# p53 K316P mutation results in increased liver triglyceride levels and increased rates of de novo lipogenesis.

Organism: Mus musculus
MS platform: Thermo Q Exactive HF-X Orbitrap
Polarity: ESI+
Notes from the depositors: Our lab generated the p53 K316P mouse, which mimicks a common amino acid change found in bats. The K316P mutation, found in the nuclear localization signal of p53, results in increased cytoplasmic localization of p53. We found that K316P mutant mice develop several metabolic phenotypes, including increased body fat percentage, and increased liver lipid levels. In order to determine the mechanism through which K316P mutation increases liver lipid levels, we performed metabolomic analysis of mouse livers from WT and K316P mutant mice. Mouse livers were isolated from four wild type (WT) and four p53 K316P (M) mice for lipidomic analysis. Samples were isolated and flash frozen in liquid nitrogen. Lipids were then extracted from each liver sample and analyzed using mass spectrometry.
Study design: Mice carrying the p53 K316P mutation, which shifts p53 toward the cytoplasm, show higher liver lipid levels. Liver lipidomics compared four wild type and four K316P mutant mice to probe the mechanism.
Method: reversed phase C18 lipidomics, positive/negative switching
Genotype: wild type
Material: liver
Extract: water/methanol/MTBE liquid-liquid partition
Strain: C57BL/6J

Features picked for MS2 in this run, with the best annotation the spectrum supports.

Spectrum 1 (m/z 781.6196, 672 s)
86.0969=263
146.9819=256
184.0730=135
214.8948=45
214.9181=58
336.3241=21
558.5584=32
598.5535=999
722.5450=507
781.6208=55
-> C43H87N2NaO6P+; most likely C43H87N2O6P as [M+Na]+. No structure assigned.
Assigned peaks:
- m/z 86.0969 C5H12N+
- m/z 146.9819 C2H5NaO4P+
- m/z 598.5535 C38H73NNaO2+
- m/z 781.6208 precursor

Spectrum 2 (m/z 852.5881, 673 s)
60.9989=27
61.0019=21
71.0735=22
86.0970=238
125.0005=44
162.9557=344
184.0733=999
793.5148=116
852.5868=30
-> Lipid PC 38:2 (C46H88NO8P, [M+K]+); chains and positions are not fixed. This ion alone may not settle the call.
Assigned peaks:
- m/z 86.0970 C5H12N+
- m/z 162.9557 C2H5KO4P+
- m/z 793.5148 C43H79KO8P+
- m/z 852.5868 precursor

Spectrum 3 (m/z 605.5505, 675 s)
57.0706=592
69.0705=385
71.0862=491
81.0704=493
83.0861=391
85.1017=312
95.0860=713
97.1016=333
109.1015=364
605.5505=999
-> The ion is C39H73O4+.
Assigned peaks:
- m/z 57.0706 C4H9+
- m/z 69.0705 C5H9+
- m/z 71.0862 C5H11+
- m/z 81.0704 C6H9+
- m/z 83.0861 C6H11+
- m/z 85.1017 C6H13+
- m/z 95.0860 C7H11+
- m/z 97.1016 C7H13+
- m/z 109.1015 C8H13+
- m/z 605.5505 precursor

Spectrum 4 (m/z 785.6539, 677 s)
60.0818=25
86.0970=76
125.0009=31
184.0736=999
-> Lipid: SM 40:2;O2 (C45H89N2O6P, [M+H]+).
Assigned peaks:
- m/z 86.0970 C5H12N+
- m/z 184.0736 C5H15NO4P+

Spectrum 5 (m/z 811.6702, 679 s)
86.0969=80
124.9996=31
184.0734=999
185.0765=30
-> sphingomyelin; SM 42:3;O2; C47H91N2O6P; [M+H]+.
Assigned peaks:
- m/z 86.0969 C5H12N+
- m/z 184.0734 C5H15NO4P+
